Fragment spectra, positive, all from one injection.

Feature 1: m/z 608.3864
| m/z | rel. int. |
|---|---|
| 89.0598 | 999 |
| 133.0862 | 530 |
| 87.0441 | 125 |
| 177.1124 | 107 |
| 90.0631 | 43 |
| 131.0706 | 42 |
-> [M+NH4]+ of C26H54O14. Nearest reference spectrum HO-PEG13-OH, OCCOCCOCCOCCOCCOCCOCCOCCOCCOCCOCCOCCOCCO; the fit is partial, so an isomer is as likely. RT = 3.0 min.
Assigned peaks: 177.1124 C8H17O4+; 133.0862 C6H13O3+; 89.0598 C4H9O2+; 87.0441 C4H7O2+

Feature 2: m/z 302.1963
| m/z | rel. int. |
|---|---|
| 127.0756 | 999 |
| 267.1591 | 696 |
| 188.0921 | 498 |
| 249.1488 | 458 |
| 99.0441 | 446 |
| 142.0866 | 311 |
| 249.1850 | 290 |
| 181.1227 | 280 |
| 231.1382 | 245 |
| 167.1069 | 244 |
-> Composition C15H28NO5+; not identified further. RT = 2.9 min.
Assigned peaks: 267.1591 C15H23O4+; 249.1488 C15H21O3+; 231.1382 C15H19O2+; 188.0921 C8H14NO4+; 181.1227 C11H17O2+; 167.1069 C10H15O2+; 127.0756 C7H11O2+; 99.0441 C5H7O2+

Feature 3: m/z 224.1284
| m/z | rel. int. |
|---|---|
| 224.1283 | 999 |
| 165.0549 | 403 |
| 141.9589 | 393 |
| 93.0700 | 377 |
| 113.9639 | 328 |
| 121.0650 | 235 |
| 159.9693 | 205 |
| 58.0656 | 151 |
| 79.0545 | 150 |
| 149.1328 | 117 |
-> Composition C12H18NO3+; not identified further. RT = 3.8 min.
Assigned peaks: 224.1283 C12H18NO3+ precursor; 165.0549 C9H9O3+; 149.1328 C11H17+; 121.0650 C8H9O+; 93.0700 C7H9+; 79.0545 C6H7+; 58.0656 C3H8N+

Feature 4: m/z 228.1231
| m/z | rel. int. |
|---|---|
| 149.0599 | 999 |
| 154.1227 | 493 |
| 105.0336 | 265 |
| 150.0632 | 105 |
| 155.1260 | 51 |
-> Composition C11H18NO4+; not identified further. Class: Benzene and substituted derivatives. RT = 3.2 min.
Assigned peaks: 154.1227 C9H16NO+; 149.0599 C9H9O2+; 105.0336 C7H5O+

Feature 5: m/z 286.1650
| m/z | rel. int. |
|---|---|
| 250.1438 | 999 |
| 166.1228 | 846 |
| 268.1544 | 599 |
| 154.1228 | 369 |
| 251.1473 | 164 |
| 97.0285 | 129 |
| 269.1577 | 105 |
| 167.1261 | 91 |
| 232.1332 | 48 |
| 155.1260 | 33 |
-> Likely formula C14H23NO5 ([M+H]+, ion C14H24NO5+). RT = 2.9 min.
Assigned peaks: 268.1544 C14H22NO4+; 250.1438 C14H20NO3+; 232.1332 C14H18NO2+; 166.1228 C10H16NO+; 154.1228 C9H16NO+; 97.0285 C5H5O2+

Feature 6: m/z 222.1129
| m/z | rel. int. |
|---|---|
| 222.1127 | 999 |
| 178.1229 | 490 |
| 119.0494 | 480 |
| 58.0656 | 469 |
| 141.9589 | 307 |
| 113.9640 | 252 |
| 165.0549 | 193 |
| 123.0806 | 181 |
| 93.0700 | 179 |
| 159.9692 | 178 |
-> Composition C12H16NO3+; not identified further. RT = 3.6 min.
Assigned peaks: 222.1127 C12H16NO3+ precursor; 178.1229 C11H16NO+; 165.0549 C9H9O3+; 123.0806 C8H11O+; 119.0494 C8H7O+; 93.0700 C7H9+; 58.0656 C3H8N+

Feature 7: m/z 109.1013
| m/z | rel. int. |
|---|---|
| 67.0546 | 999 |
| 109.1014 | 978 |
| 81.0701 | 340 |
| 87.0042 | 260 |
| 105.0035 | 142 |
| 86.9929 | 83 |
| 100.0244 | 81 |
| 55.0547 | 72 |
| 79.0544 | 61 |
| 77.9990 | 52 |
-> Composition C8H13+; not identified further. May be an in-source fragment. RT = 2.9 min.
Assigned peaks: 109.1014 C8H13+ precursor; 81.0701 C6H9+; 79.0544 C6H7+; 67.0546 C5H7+; 55.0547 C4H7+

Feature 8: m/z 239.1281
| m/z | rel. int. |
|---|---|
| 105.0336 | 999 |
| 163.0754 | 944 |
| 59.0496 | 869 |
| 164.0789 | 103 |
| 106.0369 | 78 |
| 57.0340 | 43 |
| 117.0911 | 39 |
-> Likely formula C13H18O4 ([M+H]+, ion C13H19O4+). Class: Benzene and substituted derivatives. RT = 3.9 min.
Assigned peaks: 163.0754 C10H11O2+; 105.0336 C7H5O+; 59.0496 C3H7O+; 57.0340 C3H5O+
Chance of each structure for C13H18O4 [M+H]+: 1-(1-hydroxypropan-2-yloxy)propan-2-yl benzoate, CC(CO)OCC(C)OC(=O)c1ccccc1, p=0.05; 3-(3-hydroxypropoxy)propyl benzoate, O=C(OCCCOCCCO)c1ccccc1, p=0.04; 1-(2-hydroxypropoxy)propan-2-yl benzoate, CC(O)COCC(C)OC(=O)c1ccccc1, p=0.03; other, p=0.88

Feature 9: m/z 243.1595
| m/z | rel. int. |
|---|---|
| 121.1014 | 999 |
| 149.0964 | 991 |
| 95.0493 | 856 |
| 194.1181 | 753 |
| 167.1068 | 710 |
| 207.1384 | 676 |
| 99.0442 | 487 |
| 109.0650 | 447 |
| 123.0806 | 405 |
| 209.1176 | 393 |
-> Likely formula C13H22O4 ([M+H]+, ion C13H23O4+). RT = 2.6 min.
Assigned peaks: 209.1176 C12H17O3+; 207.1384 C13H19O2+; 167.1068 C10H15O2+; 149.0964 C10H13O+; 123.0806 C8H11O+; 121.1014 C9H13+; 109.0650 C7H9O+; 99.0442 C5H7O2+; 95.0493 C6H7O+

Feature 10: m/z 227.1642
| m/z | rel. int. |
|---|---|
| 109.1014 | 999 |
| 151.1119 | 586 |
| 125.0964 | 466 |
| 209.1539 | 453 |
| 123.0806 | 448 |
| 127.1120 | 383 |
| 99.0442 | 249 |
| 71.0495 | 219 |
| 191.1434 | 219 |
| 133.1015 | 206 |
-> Composition C13H23O3+; not identified further. RT = 2.9 min.
Assigned peaks: 209.1539 C13H21O2+; 191.1434 C13H19O+; 151.1119 C10H15O+; 133.1015 C10H13+; 127.1120 C8H15O+; 125.0964 C8H13O+; 123.0806 C8H11O+; 109.1014 C8H13+; 99.0442 C5H7O2+; 71.0495 C4H7O+

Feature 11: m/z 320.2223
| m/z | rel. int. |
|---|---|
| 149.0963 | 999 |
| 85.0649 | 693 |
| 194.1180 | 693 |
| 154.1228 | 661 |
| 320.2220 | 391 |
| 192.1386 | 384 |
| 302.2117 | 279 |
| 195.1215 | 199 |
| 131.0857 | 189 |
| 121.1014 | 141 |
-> Composition C19H30NO3+; not identified further. RT = 3.7 min.
Assigned peaks: 320.2220 C19H30NO3+ precursor; 302.2117 C19H28NO2+; 194.1180 C11H16NO2+; 192.1386 C12H18NO+; 154.1228 C9H16NO+; 149.0963 C10H13O+; 131.0857 C10H11+; 121.1014 C9H13+; 85.0649 C5H9O+

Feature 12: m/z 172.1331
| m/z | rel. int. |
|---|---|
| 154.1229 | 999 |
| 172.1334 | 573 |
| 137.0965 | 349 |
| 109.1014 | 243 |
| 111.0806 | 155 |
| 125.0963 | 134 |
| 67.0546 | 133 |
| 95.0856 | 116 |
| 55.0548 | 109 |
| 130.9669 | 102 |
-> Likely formula C9H17NO2 ([M+H]+, ion C9H18NO2+). RT = 2.6 min.
Assigned peaks: 172.1334 C9H18NO2+ precursor; 154.1229 C9H16NO+; 137.0965 C9H13O+; 125.0963 C8H13O+; 111.0806 C7H11O+; 109.1014 C8H13+; 95.0856 C7H11+; 67.0546 C5H7+; 55.0548 C4H7+

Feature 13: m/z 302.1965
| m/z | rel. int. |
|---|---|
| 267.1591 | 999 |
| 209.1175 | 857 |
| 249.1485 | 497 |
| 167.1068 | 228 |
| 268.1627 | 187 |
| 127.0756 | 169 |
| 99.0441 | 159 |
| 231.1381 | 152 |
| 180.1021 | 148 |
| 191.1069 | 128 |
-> Likely formula C15H24O5 ([M+NH4]+, ion C15H28NO5+). RT = 3.1 min.
Assigned peaks: 267.1591 C15H23O4+; 249.1485 C15H21O3+; 231.1381 C15H19O2+; 209.1175 C12H17O3+; 191.1069 C12H15O2+; 167.1068 C10H15O2+; 127.0756 C7H11O2+; 99.0441 C5H7O2+

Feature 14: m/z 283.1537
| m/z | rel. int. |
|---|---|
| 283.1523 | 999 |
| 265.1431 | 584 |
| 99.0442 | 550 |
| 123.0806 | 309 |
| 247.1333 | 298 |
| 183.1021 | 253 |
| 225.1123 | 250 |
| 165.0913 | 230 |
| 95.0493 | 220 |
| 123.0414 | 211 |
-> Unknown. RT = 2.8 min

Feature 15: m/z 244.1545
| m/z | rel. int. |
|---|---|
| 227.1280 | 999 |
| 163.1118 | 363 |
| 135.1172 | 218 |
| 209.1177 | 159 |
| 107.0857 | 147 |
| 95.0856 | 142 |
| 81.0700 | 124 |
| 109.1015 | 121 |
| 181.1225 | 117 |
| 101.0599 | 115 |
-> Composition C12H22NO4+; not identified further. RT = 3.6 min.
Assigned peaks: 227.1280 C12H19O4+; 209.1177 C12H17O3+; 181.1225 C11H17O2+; 163.1118 C11H15O+; 135.1172 C10H15+; 109.1015 C8H13+; 107.0857 C8H11+; 101.0599 C5H9O2+; 95.0856 C7H11+; 81.0700 C6H9+

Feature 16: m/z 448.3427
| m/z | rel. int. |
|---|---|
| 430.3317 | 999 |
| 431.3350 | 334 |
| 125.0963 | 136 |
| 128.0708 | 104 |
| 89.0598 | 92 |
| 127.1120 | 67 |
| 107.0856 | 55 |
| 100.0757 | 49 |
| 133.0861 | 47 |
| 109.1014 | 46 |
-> Composition C27H46NO4+; not identified further. Class: Steroids and steroid derivatives. RT = 3.3 min.
Assigned peaks: 430.3317 C27H44NO3+; 128.0708 C6H10NO2+; 127.1120 C8H15O+; 125.0963 C8H13O+; 109.1014 C8H13+; 107.0856 C8H11+; 100.0757 C5H10NO+

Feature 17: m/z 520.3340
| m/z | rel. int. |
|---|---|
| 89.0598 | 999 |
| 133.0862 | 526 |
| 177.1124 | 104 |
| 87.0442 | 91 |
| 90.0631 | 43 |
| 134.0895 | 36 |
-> Level 2: undecaethylene glycol | C22H46O12 | [M+NH4]+ | C(COCCOCCOCCOCCOCCOCCOCCOCCOCCO)OCCO. RT = 2.7 min.
Assigned peaks: 177.1124 C8H17O4+; 133.0862 C6H13O3+; 89.0598 C4H9O2+; 87.0442 C4H7O2+

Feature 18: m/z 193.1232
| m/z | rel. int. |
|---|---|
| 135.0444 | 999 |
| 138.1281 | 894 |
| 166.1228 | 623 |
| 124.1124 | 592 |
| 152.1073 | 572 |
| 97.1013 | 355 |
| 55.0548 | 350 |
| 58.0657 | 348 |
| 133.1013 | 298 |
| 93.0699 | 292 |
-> Composition C12H17O2+; not identified further. RT = 2.8 min.
Assigned peaks: 135.0444 C8H7O2+; 133.1013 C10H13+; 97.1013 C7H13+; 93.0699 C7H9+; 55.0548 C4H7+

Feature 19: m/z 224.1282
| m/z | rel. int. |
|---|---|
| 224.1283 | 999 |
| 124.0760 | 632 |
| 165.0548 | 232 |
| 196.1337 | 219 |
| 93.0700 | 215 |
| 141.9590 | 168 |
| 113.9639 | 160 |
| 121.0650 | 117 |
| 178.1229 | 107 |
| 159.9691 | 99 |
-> Composition C12H18NO3+; not identified further. RT = 3.4 min.
Assigned peaks: 224.1283 C12H18NO3+ precursor; 196.1337 C11H18NO2+; 178.1229 C11H16NO+; 165.0548 C9H9O3+; 124.0760 C7H10NO+; 121.0650 C8H9O+; 93.0700 C7H9+

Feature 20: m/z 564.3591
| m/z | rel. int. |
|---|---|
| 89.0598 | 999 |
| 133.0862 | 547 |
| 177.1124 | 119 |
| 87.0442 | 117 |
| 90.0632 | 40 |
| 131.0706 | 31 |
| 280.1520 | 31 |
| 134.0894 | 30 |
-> C24H50O13, [M+NH4]+: dodecaethylene glycol or an isomer (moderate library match). OCCOCCOCCOCCOCCOCCOCCOCCOCCOCCOCCOCCO. RT = 2.9 min.
Assigned peaks: 177.1124 C8H17O4+; 133.0862 C6H13O3+; 131.0706 C6H11O3+; 89.0598 C4H9O2+; 87.0442 C4H7O2+

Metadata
Sample origin: Homo sapiens
Instrument: Q Exactive
Study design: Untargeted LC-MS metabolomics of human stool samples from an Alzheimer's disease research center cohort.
Sample: material: stool
Project: U19 Stanford ADRC Samples
